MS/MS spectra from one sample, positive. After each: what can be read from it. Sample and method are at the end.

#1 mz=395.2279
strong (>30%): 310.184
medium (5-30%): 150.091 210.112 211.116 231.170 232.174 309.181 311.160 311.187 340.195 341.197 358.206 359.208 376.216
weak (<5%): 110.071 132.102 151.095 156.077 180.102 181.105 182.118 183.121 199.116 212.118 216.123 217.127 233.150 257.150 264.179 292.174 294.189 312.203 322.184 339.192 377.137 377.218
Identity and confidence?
No annotation. Retention 70 s.

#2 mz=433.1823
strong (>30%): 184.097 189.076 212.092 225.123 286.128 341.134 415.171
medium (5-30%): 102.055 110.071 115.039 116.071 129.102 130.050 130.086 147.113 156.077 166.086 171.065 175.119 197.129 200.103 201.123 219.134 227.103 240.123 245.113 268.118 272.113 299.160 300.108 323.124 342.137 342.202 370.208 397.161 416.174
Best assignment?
Likely formula C18H28N2O10 ([M+H]+, ion C18H29N2O10+). Estimated probability 0.99. Retention 94 s.
Peak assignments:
  415.171 = C18H27N2O9+ loss of H2O
  397.161 = C18H25N2O8+ loss of 2 H2O
  341.134 = C15H21N2O7+ loss of C3H8O3
  323.124 = C15H19N2O6+
  300.108 = C13H18NO7+
  299.160 = C14H23N2O5+
  286.128 = C13H20NO6+
  272.113 = C12H18NO6+
  268.118 = C13H18NO5+
  245.113 = C10H17N2O5+
  240.123 = C12H18NO4+
  227.103 = C10H15N2O4+
  225.123 = C11H17N2O3+
  219.134 = C9H19N2O4+
  212.092 = C10H14NO4+
  201.123 = C9H17N2O3+
  197.129 = C10H17N2O2+
  189.076 = C8H13O5+
  184.097 = C9H14NO3+
  171.065 = C8H11O4+
  166.086 = C9H12NO2+
  147.113 = C6H15N2O2+
  130.086 = C6H12NO2+
  130.050 = C5H8NO3+
  116.071 = C5H10NO2+
  115.039 = C5H7O3+
  102.055 = C4H8NO2+

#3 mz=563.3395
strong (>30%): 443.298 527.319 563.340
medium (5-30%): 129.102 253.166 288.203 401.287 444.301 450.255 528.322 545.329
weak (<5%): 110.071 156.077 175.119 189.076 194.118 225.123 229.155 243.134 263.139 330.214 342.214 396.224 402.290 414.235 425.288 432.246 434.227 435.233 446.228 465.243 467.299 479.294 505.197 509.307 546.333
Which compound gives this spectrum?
Likely formula C24H46N6O9 ([M+H]+, ion C24H47N6O9+). Estimated probability 0.87. Retention 129 s.
Peak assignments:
  563.340 = C24H47N6O9+ (precursor)
  545.329 = C24H45N6O8+ loss of H2O
  527.319 = C24H43N6O7+ loss of 2 H2O
  509.307 = C24H41N6O6+ loss of 3 H2O
  467.299 = C22H39N6O5+ loss of C2H8O4
  450.255 = C18H36N5O8+
  434.227 = C22H32N3O6+
  432.246 = C18H34N5O7+
  414.235 = C18H32N5O6+
  401.287 = C18H37N6O4+
  396.224 = C17H34NO9+
  330.214 = C14H28N5O4+
  288.203 = C12H26N5O3+
  263.139 = C14H19N2O3+
  253.166 = C12H21N4O2+
  243.134 = C11H19N2O4+
  229.155 = C11H21N2O3+
  225.123 = C11H17N2O3+
  194.118 = C11H16NO2+
  189.076 = C8H13O5+
  175.119 = C6H15N4O2+
  156.077 = C6H10N3O2+
  110.071 = C5H8N3+

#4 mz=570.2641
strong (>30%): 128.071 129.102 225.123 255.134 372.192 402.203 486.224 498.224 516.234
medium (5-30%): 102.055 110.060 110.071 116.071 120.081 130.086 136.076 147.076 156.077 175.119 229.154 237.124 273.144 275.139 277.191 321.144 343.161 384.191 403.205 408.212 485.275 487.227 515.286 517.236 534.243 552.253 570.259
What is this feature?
Best formula C28H33F2N7O4 as [M+H]+; not identified further. Retention 138 s.
Peak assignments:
  570.259 = C28H34F2N7O4+ (precursor)
  552.253 = C28H32F2N7O3+ loss of H2O
  534.243 = C28H30F2N7O2+ loss of 2 H2O
  516.234 = C28H28F2N7O+ loss of 3 H2O
  498.224 = C28H26F2N7+ loss of H8O4
  486.224 = C26H28N7O3+ loss of C2H6F2O
  384.191 = C21H26N3O4+
  321.144 = C22H19F2+
  277.191 = C16H25N2O2+
  275.139 = C15H19N2O3+
  273.144 = C18H19F2+
  255.134 = C12H19N2O4+
  237.124 = C12H17N2O3+
  229.154 = C11H21N2O3+
  225.123 = C11H17N2O3+
  175.119 = C6H15N4O2+
  147.076 = C5H11N2O3+
  136.076 = C8H10NO+
  130.086 = C6H12NO2+
  128.071 = C6H10NO2+
  116.071 = C5H10NO2+
  110.071 = C5H8N3+
  110.060 = C6H8NO+
  102.055 = C4H8NO2+

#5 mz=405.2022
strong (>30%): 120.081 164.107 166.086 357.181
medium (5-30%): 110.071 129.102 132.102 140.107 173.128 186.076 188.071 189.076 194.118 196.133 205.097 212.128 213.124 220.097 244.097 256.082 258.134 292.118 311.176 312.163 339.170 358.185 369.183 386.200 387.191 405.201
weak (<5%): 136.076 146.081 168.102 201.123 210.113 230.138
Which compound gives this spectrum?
Best ion formula, uncertain: C21H29N2O6+. Estimated probability 0.89. Retention 150 s.
Peak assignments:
  405.201 = C21H29N2O6+ (precursor)
  387.191 = C21H27N2O5+ loss of H2O
  357.181 = C20H25N2O4+ loss of CH4O2
  339.170 = C20H23N2O3+ loss of CH6O3
  311.176 = C19H23N2O2+ loss of C2H6O4
  292.118 = C15H18NO5+
  258.134 = C12H20NO5+
  256.082 = C11H14NO6+
  244.097 = C14H14NO3+
  230.138 = C11H20NO4+
  220.097 = C12H14NO3+
  213.124 = C10H17N2O3+
  212.128 = C11H18NO3+
  210.113 = C11H16NO3+
  205.097 = C11H13N2O2+
  201.123 = C9H17N2O3+
  196.133 = C11H18NO2+
  194.118 = C11H16NO2+
  189.076 = C8H13O5+
  188.071 = C11H10NO2+
  186.076 = C8H12NO4+
  173.128 = C8H17N2O2+
  168.102 = C9H14NO2+
  166.086 = C9H12NO2+
  164.107 = C10H14NO+
  146.081 = C6H12NO3+
  140.107 = C8H14NO+
  136.076 = C8H10NO+
  132.102 = C6H14NO2+

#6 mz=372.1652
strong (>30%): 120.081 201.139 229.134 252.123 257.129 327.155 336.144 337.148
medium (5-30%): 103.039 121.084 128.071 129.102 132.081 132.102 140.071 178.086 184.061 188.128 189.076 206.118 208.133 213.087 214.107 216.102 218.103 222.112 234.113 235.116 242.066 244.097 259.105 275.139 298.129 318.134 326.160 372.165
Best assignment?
Likely formula C17H25NO8 ([M+H]+, ion C17H26NO8+). Estimated probability 0.95. Retention 173 s.
Peak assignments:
  372.165 = C17H26NO8+ (precursor)
  336.144 = C17H22NO6+ loss of 2 H2O
  326.160 = C16H24NO6+ loss of CH2O2
  318.134 = C17H20NO5+ loss of 3 H2O
  298.129 = C14H20NO6+ loss of C3H6O2
  259.105 = C11H17NO6+•
  252.123 = C13H18NO4+
  244.097 = C14H14NO3+
  242.066 = C10H12NO6+
  234.113 = C13H16NO3+
  222.112 = C12H16NO3+
  218.103 = C9H16NO5+
  214.107 = C10H16NO4+
  208.133 = C12H18NO2+
  206.118 = C12H16NO2+
  189.076 = C8H13O5+
  188.128 = C9H18NO3+
  184.061 = C8H10NO4+
  178.086 = C10H12NO2+
  140.071 = C7H10NO2+
  132.102 = C6H14NO2+
  132.081 = C9H10N+
  128.071 = C6H10NO2+
  103.039 = C4H7O3+

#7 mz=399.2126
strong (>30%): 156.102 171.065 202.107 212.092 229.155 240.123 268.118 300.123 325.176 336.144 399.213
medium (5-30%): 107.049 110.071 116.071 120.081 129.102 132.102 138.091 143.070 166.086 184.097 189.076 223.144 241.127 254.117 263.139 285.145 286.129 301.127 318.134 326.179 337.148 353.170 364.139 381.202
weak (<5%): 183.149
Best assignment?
The ion is C19H31N2O7+. Estimated probability 0.91. Retention 183 s.
Peak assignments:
  399.213 = C19H31N2O7+ (precursor)
  381.202 = C19H29N2O6+ loss of H2O
  353.170 = C17H25N2O6+ loss of C2H6O
  336.144 = C17H22NO6+ loss of C2H9NO
  325.176 = C16H25N2O5+ loss of C3H6O2
  318.134 = C17H20NO5+ loss of C2H11NO2
  300.123 = C17H18NO4+ loss of C2H13NO3
  286.129 = C13H20NO6+
  285.145 = C13H21N2O5+
  268.118 = C13H18NO5+
  263.139 = C14H19N2O3+
  254.117 = C16H16NO2+
  240.123 = C12H18NO4+
  229.155 = C11H21N2O3+
  223.144 = C12H19N2O2+
  212.092 = C10H14NO4+
  202.107 = C9H16NO4+
  189.076 = C8H13O5+
  184.097 = C9H14NO3+
  183.149 = C10H19N2O+
  171.065 = C8H11O4+
  166.086 = C9H12NO2+
  156.102 = C8H14NO2+
  143.070 = C7H11O3+
  138.091 = C8H12NO+
  132.102 = C6H14NO2+
  116.071 = C5H10NO2+
  107.049 = C7H7O+

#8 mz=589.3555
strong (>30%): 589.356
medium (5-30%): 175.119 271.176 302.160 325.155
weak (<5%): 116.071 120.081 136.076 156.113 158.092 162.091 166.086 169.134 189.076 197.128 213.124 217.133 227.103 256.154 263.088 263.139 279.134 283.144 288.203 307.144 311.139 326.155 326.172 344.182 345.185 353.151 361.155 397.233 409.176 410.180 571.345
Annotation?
C26H49N6O9+ fits the precursor and fragments; [M+H]+ of C26H48N6O9. Structure not assigned. Retention 183 s.
Peak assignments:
  589.356 = C26H49N6O9+ (precursor)
  571.345 = C26H47N6O8+ loss of H2O
  397.233 = C20H33N2O6+
  344.182 = C15H26N3O6+
  326.172 = C15H24N3O5+
  311.139 = C18H19N2O3+
  307.144 = C19H19N2O2+
  302.160 = C14H24NO6+
  288.203 = C12H26N5O3+
  283.144 = C17H19N2O2+
  279.134 = C14H19N2O4+
  271.176 = C12H23N4O3+
  263.139 = C14H19N2O3+
  263.088 = C9H15N2O7+
  256.154 = C13H22NO4+
  227.103 = C10H15N2O4+
  217.133 = C13H17N2O+
  213.124 = C10H17N2O3+
  197.128 = C10H17N2O2+
  189.076 = C8H13O5+
  175.119 = C6H15N4O2+
  169.134 = C9H17N2O+
  166.086 = C9H12NO2+
  162.091 = C10H12NO+
  158.092 = C6H12N3O2+
  156.113 = C7H14N3O+
  136.076 = C8H10NO+
  116.071 = C5H10NO2+

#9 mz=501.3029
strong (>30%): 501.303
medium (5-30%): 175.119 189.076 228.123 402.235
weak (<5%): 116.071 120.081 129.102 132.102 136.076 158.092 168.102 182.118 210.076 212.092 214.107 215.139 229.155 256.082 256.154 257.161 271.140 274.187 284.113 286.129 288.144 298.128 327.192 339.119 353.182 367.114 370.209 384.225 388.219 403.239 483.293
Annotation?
Likely formula C22H40N6O7 ([M+H]+, ion C22H41N6O7+). Estimated probability 0.90. Retention 184 s.
Peak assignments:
  501.303 = C22H41N6O7+ (precursor)
  483.293 = C22H39N6O6+ loss of H2O
  402.235 = C17H32N5O6+ loss of C5H9NO
  388.219 = C16H30N5O6+
  384.225 = C17H30N5O5+
  370.209 = C16H28N5O5+
  353.182 = C16H25N4O5+
  327.192 = C16H27N2O5+
  298.128 = C14H20NO6+
  288.144 = C13H22NO6+
  286.129 = C13H20NO6+
  284.113 = C13H18NO6+
  274.187 = C11H24N5O3+
  271.140 = C11H19N4O4+
  257.161 = C11H21N4O3+
  256.154 = C13H22NO4+
  229.155 = C11H21N2O3+
  228.123 = C11H18NO4+
  215.139 = C10H19N2O3+
  214.107 = C10H16NO4+
  212.092 = C10H14NO4+
  210.076 = C10H12NO4+
  189.076 = C8H13O5+
  182.118 = C10H16NO2+
  175.119 = C6H15N4O2+
  168.102 = C9H14NO2+
  158.092 = C6H12N3O2+
  136.076 = C8H10NO+
  132.102 = C6H14NO2+
  116.071 = C5H10NO2+

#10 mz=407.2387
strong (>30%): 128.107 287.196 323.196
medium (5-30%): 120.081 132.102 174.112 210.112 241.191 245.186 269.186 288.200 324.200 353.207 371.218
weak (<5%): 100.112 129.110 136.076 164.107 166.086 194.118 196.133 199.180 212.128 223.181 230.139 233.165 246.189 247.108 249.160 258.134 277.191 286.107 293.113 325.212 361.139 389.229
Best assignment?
The ion is C18H35N2O8+. Estimated probability 0.91. Retention 185 s.
Peak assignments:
  371.218 = C18H31N2O6+ loss of 2 H2O
  353.207 = C18H29N2O5+ loss of 3 H2O
  323.196 = C17H27N2O4+ loss of CH8O4
  287.196 = C14H27N2O4+
  269.186 = C14H25N2O3+
  245.186 = C12H25N2O3+
  241.191 = C13H25N2O2+
  230.139 = C11H20NO4+
  210.112 = C11H16NO3+
  174.112 = C8H16NO3+
  132.102 = C6H14NO2+
  128.107 = C7H14NO+

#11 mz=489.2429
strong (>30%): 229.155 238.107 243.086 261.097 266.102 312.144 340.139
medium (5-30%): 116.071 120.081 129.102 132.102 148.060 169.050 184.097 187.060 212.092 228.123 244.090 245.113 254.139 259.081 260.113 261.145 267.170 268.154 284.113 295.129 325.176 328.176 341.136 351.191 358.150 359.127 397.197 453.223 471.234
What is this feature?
Likely formula C22H36N2O10 ([M+H]+, ion C22H37N2O10+). Likely class: Carboxylic acids and derivatives. Estimated probability 0.95. Retention 192 s.
Peak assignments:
  471.234 = C22H35N2O9+ loss of H2O
  453.223 = C22H33N2O8+ loss of 2 H2O
  397.197 = C19H29N2O7+ loss of C3H8O3
  358.150 = C16H24NO8+
  351.191 = C18H27N2O5+
  340.139 = C16H22NO7+
  328.176 = C16H26NO6+
  325.176 = C16H25N2O5+
  312.144 = C15H22NO6+
  295.129 = C14H19N2O5+
  284.113 = C13H18NO6+
  268.154 = C14H22NO4+
  267.170 = C14H23N2O3+
  266.102 = C13H16NO5+
  261.145 = C11H21N2O5+
  261.097 = C11H17O7+
  260.113 = C11H18NO6+
  259.081 = C11H15O7+
  254.139 = C13H20NO4+
  245.113 = C10H17N2O5+
  243.086 = C11H15O6+
  238.107 = C12H16NO4+
  229.155 = C11H21N2O3+
  228.123 = C11H18NO4+
  212.092 = C10H14NO4+
  187.060 = C8H11O5+
  184.097 = C9H14NO3+
  169.050 = C8H9O4+
  148.060 = C5H10NO4+
  132.102 = C6H14NO2+
  116.071 = C5H10NO2+

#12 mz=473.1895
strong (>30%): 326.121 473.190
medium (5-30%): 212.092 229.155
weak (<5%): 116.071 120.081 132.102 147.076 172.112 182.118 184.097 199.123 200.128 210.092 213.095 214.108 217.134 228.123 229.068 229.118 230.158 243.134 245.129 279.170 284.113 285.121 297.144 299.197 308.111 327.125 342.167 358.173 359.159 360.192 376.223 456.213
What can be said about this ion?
Likely formula C22H30N2O8 ([M+Na]+, ion C22H30N2NaO8+). Likely class: Carboxylic acids and derivatives. Another ion of the same compound would help confirm this. Estimated probability 0.91. Retention 207 s.
Peak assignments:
  473.190 = C22H30N2NaO8+ (precursor)
  359.159 = C17H24N2NaO5+
  326.121 = C13H21NNaO7+
  308.111 = C13H19NNaO6+
  245.129 = C14H17N2O2+
  229.155 = C11H21N2O3+
  228.123 = C11H18NO4+
  217.134 = C13H17N2O+
  212.092 = C10H14NO4+
  184.097 = C9H14NO3+

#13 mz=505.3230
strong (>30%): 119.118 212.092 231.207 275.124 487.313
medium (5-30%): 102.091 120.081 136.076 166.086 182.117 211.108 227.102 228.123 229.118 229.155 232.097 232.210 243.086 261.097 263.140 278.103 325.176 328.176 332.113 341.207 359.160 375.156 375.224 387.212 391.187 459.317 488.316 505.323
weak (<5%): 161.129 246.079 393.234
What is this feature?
Likely formula C23H44N4O8 ([M+H]+, ion C23H45N4O8+). Likely class: Fatty Acyls. Estimated probability 0.94. Retention 216 s.
Peak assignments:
  505.323 = C23H45N4O8+ (precursor)
  487.313 = C23H43N4O7+ loss of H2O
  459.317 = C22H43N4O6+ loss of CH2O2
  393.234 = C16H33N4O7+
  387.212 = C18H31N2O7+
  375.224 = C16H31N4O6+
  341.207 = C17H29N2O5+
  328.176 = C16H26NO6+
  275.124 = C11H19N2O6+
  263.140 = C14H19N2O3+
  261.097 = C11H17O7+
  243.086 = C11H15O6+
  232.097 = C13H14NO3+
  231.207 = C12H27N2O2+
  229.155 = C11H21N2O3+
  229.118 = C10H17N2O4+
  228.123 = C11H18NO4+
  227.102 = C10H15N2O4+
  212.092 = C10H14NO4+
  211.108 = C10H15N2O3+
  182.117 = C10H16NO2+
  166.086 = C9H12NO2+
  161.129 = C7H17N2O2+
  136.076 = C8H10NO+
  119.118 = C5H15N2O+
  102.091 = C5H12NO+

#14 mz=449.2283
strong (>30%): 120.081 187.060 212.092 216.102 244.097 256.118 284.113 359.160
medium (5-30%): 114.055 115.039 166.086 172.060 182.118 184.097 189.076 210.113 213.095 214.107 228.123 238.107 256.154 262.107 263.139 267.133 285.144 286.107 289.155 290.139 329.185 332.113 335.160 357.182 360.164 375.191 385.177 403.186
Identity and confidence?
Likely formula C23H32N2O7 ([M+H]+, ion C23H33N2O7+). Estimated probability 0.96. Retention 239 s.
Peak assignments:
  403.186 = C21H27N2O6+ loss of C2H6O
  385.177 = C21H25N2O5+ loss of C2H8O2
  375.191 = C20H27N2O5+ loss of C3H6O2
  359.160 = C19H23N2O5+ loss of C4H10O2
  357.182 = C20H25N2O4+ loss of C3H8O3
  335.160 = C17H23N2O5+
  332.113 = C17H18NO6+
  329.185 = C19H25N2O3+
  290.139 = C16H20NO4+
  289.155 = C16H21N2O3+
  286.107 = C16H16NO4+
  285.144 = C13H21N2O5+
  284.113 = C13H18NO6+
  263.139 = C14H19N2O3+
  262.107 = C14H16NO4+
  256.154 = C13H22NO4+
  256.118 = C12H18NO5+
  244.097 = C14H14NO3+
  238.107 = C12H16NO4+
  228.123 = C11H18NO4+
  216.102 = C13H14NO2+
  214.107 = C10H16NO4+
  212.092 = C10H14NO4+
  210.113 = C11H16NO3+
  189.076 = C8H13O5+
  187.060 = C8H11O5+
  184.097 = C9H14NO3+
  182.118 = C10H16NO2+
  172.060 = C7H10NO4+
  166.086 = C9H12NO2+
  115.039 = C5H7O3+
  114.055 = C5H8NO2+

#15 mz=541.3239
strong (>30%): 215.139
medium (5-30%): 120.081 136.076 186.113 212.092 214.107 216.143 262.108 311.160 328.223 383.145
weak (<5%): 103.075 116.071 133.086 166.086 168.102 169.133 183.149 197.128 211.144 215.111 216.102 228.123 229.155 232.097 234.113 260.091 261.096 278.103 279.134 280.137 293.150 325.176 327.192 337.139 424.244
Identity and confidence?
Likely formula C26H44N4O8 ([M+H]+, ion C26H45N4O8+). Estimated probability 0.99. Retention 241 s.
Peak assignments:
  383.145 = C17H23N2O8+
  328.223 = C16H30N3O4+
  311.160 = C15H23N2O5+
  262.108 = C14H16NO4+
  260.091 = C14H14NO4+
  232.097 = C13H14NO3+
  215.139 = C10H19N2O3+
  214.107 = C10H16NO4+
  212.092 = C10H14NO4+
  186.113 = C9H16NO3+
  136.076 = C8H10NO+

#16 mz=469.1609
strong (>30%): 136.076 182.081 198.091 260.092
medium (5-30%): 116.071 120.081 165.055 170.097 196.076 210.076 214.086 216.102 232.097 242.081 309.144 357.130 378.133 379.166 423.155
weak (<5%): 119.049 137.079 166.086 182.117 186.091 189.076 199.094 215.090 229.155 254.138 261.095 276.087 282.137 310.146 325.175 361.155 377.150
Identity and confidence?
Best ion formula, uncertain: C24H25N2O8+. Estimated probability 0.65. Retention 261 s.
Peak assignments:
  423.155 = C23H23N2O6+ loss of CH2O2
  379.166 = C22H23N2O4+ loss of C2H2O4
  378.133 = C22H20NO5+ loss of C2H5NO3
  260.092 = C14H14NO4+
  242.081 = C14H12NO3+
  232.097 = C13H14NO3+
  216.102 = C13H14NO2+
  214.086 = C13H12NO2+
  210.076 = C10H12NO4+
  198.091 = C13H12NO+
  196.076 = C13H10NO+
  189.076 = C8H13O5+
  186.091 = C12H12NO+
  182.081 = C9H12NO3+
  170.097 = C12H12N+
  165.055 = C9H9O3+
  136.076 = C8H10NO+
  116.071 = C5H10NO2+

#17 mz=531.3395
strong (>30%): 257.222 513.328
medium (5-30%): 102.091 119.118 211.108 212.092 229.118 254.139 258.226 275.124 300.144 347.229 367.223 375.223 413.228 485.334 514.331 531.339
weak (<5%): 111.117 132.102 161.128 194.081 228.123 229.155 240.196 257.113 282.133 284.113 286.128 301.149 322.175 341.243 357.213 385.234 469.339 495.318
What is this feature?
Likely formula C25H46N4O8 ([M+H]+, ion C25H47N4O8+). Estimated probability 0.98. Retention 268 s.
Peak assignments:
  531.339 = C25H47N4O8+ (precursor)
  513.328 = C25H45N4O7+ loss of H2O
  485.334 = C24H45N4O6+ loss of CH2O2
  413.228 = C20H33N2O7+
  375.223 = C16H31N4O6+
  367.223 = C19H31N2O5+
  347.229 = C15H31N4O5+
  300.144 = C14H22NO6+
  275.124 = C11H19N2O6+
  257.222 = C14H29N2O2+
  254.139 = C13H20NO4+
  229.118 = C10H17N2O4+
  212.092 = C10H14NO4+
  211.108 = C10H15N2O3+
  119.118 = C5H15N2O+
  102.091 = C5H12NO+

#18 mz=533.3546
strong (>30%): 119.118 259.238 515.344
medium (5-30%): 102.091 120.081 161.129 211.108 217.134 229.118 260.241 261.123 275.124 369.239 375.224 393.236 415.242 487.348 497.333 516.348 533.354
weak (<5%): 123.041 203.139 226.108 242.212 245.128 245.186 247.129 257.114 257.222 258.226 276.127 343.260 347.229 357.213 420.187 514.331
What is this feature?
Likely formula C25H48N4O8 ([M+H]+, ion C25H49N4O8+). Likely class: Fatty Acyls. Estimated probability 0.99. Retention 278 s.
Peak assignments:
  533.354 = C25H49N4O8+ (precursor)
  515.344 = C25H47N4O7+ loss of H2O
  497.333 = C25H45N4O6+ loss of 2 H2O
  487.348 = C24H47N4O6+ loss of CH2O2
  393.236 = C16H33N4O7+
  375.224 = C16H31N4O6+
  369.239 = C19H33N2O5+
  347.229 = C15H31N4O5+
  275.124 = C11H19N2O6+
  261.123 = C14H17N2O3+
  259.238 = C14H31N2O2+
  245.128 = C14H17N2O2+
  229.118 = C10H17N2O4+
  217.134 = C13H17N2O+
  211.108 = C10H15N2O3+
  203.139 = C9H19N2O3+
  161.129 = C7H17N2O2+
  119.118 = C5H15N2O+
  102.091 = C5H12NO+

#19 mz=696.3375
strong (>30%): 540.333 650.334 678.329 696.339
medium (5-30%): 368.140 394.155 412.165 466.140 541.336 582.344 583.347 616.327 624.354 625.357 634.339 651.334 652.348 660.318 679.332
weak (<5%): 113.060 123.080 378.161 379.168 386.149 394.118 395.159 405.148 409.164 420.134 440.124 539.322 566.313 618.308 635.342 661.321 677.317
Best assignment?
Formula C37H44F3N5O5 ([M+H]+), rings plus double bonds: 17. No structure assigned. Retention 431 s.
Peak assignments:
  696.339 = C37H45F3N5O5+ (precursor)
  678.329 = C37H43F3N5O4+ loss of H2O
  660.318 = C37H41F3N5O3+ loss of 2 H2O
  652.348 = C36H45F3N5O3+ loss of CO2
  651.334 = C36H45F2N4O5+ loss of CFN
  650.334 = C36H43F3N5O3+ loss of CH2O2
  624.354 = C35H45F3N5O2+ loss of C2O3

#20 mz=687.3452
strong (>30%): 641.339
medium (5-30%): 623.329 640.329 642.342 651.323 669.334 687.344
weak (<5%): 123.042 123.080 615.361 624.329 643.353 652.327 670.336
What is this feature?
Best formula C33H44F2N8O6 as [M+H]+; not identified further. Retention 434 s.
Peak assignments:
  687.344 = C33H45F2N8O6+ (precursor)
  669.334 = C33H43F2N8O5+ loss of H2O
  651.323 = C33H41F2N8O4+ loss of 2 H2O
  641.339 = C32H43F2N8O4+ loss of CH2O2
  640.329 = C32H42F2N8O4+•
  623.329 = C32H41F2N8O3+ loss of CH2O2 + H2O

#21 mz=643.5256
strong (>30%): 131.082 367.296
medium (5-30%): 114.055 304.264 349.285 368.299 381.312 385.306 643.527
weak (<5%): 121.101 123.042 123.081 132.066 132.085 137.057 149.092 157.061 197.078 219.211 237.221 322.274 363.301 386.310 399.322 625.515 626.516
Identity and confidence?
Likely formula C36H70N2O7 ([M+H]+, ion C36H71N2O7+). Likely class: Carboxylic acids and derivatives. Estimated probability 0.88. Retention 496 s.
Peak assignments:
  643.527 = C36H71N2O7+ (precursor)
  625.515 = C36H69N2O6+ loss of H2O
  385.306 = C21H41N2O4+
  381.312 = C22H41N2O3+
  367.296 = C21H39N2O3+
  349.285 = C21H37N2O2+
  304.264 = C20H34NO+
  237.221 = C16H29O+
  131.082 = C5H11N2O2+
  114.055 = C5H8NO2+

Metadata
Organism or sample type: Niastella sp. CF465
Instrument: Q Exactive
Sample: medium: R2A; material: culture supernatant; method: C18 reverse phase, positive mode, Q Exactive; extract: methanol-water (1:1); strain: Niastella sp. CF465
Study: Populus trees 153 microbial isolates
MassIVE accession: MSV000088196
